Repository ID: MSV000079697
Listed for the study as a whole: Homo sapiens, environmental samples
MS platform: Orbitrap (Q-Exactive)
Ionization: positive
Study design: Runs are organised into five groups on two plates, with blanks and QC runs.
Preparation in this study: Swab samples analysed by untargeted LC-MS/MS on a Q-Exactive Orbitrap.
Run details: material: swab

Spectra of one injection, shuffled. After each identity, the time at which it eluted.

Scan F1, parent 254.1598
strong (>30%): 209.102 [C8H17O6+ (loss of C2H7N)] 191.091 [C8H15O5+ (loss of C2H9NO)] 163.097 [C7H15O4+ (loss of C3H9NO2)] 103.039 [C4H7O3+ (loss of C6H17NO3)] 87.045 [C4H7O2+ (loss of C6H17NO4)]
medium (5-30%): 239.153 233.037 230.999 228.113 210.108 165.091 [C10H13O2+ (loss of H11NO4)] 164.100 162.094 152.095 138.077 133.088 107.072 103.076 [C5H11O2+ (loss of C5H13NO4)] 89.060 [C4H9O2+ (loss of C6H15NO4)]
weak (<5%): 211.110 192.098 187.031 149.025 131.071 125.071 95.051 77.061
Identity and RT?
Ion C10H24NO6+, likely [M+NH4]+ of C10H20O6; structure open. RT 0.7 min.
Ranked candidates for C10H20O6 [M+NH4]+: 0.23 ethyl 2-[2-[2-(2-hydroxyethoxy)ethoxy]ethoxy]acetate, CCOC(=O)COCCOCCOCCO; 0.77 something else

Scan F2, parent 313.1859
strong (>30%): 313.187 [C13H29O8+ (precursor)] 151.039 [C8H7O3+ (loss of C5H22O5)] 149.060 [C9H9O2+ (loss of C4H20O6)] 145.086 [C7H13O3+ (loss of C6H16O5)] 133.086 101.060 [C5H9O2+] 89.060 [C4H9O2+] 87.045 [C4H7O2+]
medium (5-30%): 252.131 237.133 [C10H21O6+ (loss of C3H8O2)] 219.123 [C10H19O5+ (loss of C3H10O3)] 207.122 [C9H19O5+ (loss of C4H10O3)] 173.105 163.097 [C7H15O4+ (loss of C6H14O4)] 156.077 151.096 [C6H15O4+ (loss of C7H14O4)] 134.090 131.071 [C6H11O3+ (loss of C7H18O5)] 107.071 [C4H11O3+] 105.034 [C7H5O+] 90.064
weak (<5%): 295.082 195.125 119.071
Which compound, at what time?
Ion C13H29O8+, likely [M+H]+ of C13H28O8; structure open. Likely class: Glycerolipids. RT 1.3 min.

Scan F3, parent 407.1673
strong (>30%): 169.026 [C4H10O5P+] 133.086 125.000 [C2H6O4P+] 89.060 [C4H9O2+]
medium (5-30%): 283.180 257.080 213.056 [C13H9O3+ (loss of CH23O8P)] 177.114 98.985
weak (<5%): 328.236 301.106 287.150 126.005
Annotation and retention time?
Ion C14H32O11P+, likely [M+H]+ of C14H31O11P; structure open. Likely class: Organic phosphoric acids and derivatives. RT 1.3 min.
Ranked candidates for C14H31O11P [M+H]+: 0.20 O=P(O)(O)OCCOCCOCCOCCOCCOCCOCCO (in silico); 0.80 something else

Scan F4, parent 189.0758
strong (>30%): 189.076 [C8H13O5+ (precursor)] 115.039 [C5H7O3+ (loss of C3H6O2)] 87.045 [C4H7O2+ (loss of C4H6O3)]
medium (5-30%): 167.977 143.070 [C7H11O3+ (loss of CH2O2)] 133.050 [C5H9O4+ (loss of C3H4O)]
weak (<5%): 171.065 [C8H11O4+ (loss of H2O)] 125.060 [C7H9O2+ (loss of CH2O2 + H2O)] 116.043 105.963 99.044 [C5H7O2+ (loss of C3H6O3)] 88.048 86.097 81.071
Annotation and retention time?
Ion formula C8H13O5+; adduct and structure open. RT 0.6 min.

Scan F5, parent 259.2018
strong (>30%): 200.128 [C10H18NO3+ (loss of C3H9N)]
medium (5-30%): 259.201 [C13H27N2O3+ (precursor)] 201.132 182.118 [C10H16NO2+ (loss of C3H11NO)]
weak (<5%): 143.071 [C7H11O3+ (loss of C6H16N2)] 87.056 86.098
Identity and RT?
Ion formula C13H27N2O3+; adduct and structure open. RT 0.6 min.

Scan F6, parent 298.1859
strong (>30%): 253.128 [C10H21O7+ (loss of C2H7N)] 207.123 [C9H19O5+ (loss of C3H9NO2)] 133.086 103.039 [C4H7O3+ (loss of C8H21NO4)] 89.060 [C4H9O2+]
medium (5-30%): 298.187 [C12H28NO7+ (precursor)] 254.131 235.117 [C10H19O6+ (loss of C2H9NO)] 208.126 147.067 131.070 [C6H11O3+ (loss of C6H17NO4)] 121.086 [C5H13O3+ (loss of C7H15NO4)] 114.092 87.045 [C4H7O2+]
weak (<5%): 283.180 236.126 163.099 151.099 134.091 107.072 104.044 103.077
Identity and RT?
Ion C12H28NO7+, likely [M+NH4]+ of C12H24O7; structure open. Likely class: Carboxylic acids and derivatives. RT 1.0 min.
Ranked candidates for C12H24O7 [M+NH4]+: 0.48 CCOC(=O)COCCOCCOCCOCCO; 0.52 something else

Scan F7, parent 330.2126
strong (>30%): 313.185 [C13H29O8+ (loss of NH3)] 145.086 [C7H13O3+ (loss of C6H19NO5)] 133.086 101.060 [C5H9O2+] 89.060 [C4H9O2+]
medium (5-30%): 314.190 207.126 189.115 163.099 151.099 [C9H13NO+•] 151.041 149.060 [C9H9O2+ (loss of C4H23NO6)] 107.072 90.064 87.045 86.098
weak (<5%): 195.125
Identity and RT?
Ion C13H32NO8+, likely [M+NH4]+ of C13H28O8; structure open. Likely class: Glycerolipids. RT 1.4 min.
Ranked candidates for C13H28O8 [M+NH4]+: 0.07 OCCOCCOCCOCC(O)COCCOCCO (in silico); 0.04 OCCOCCOCCOCCOCC(O)COCCO (in silico); 0.03 pentaerythritol ethoxylate (3/4 EO/OH), OCCOCC(COCCO)(COCCO)COCCO; 0.86 something else
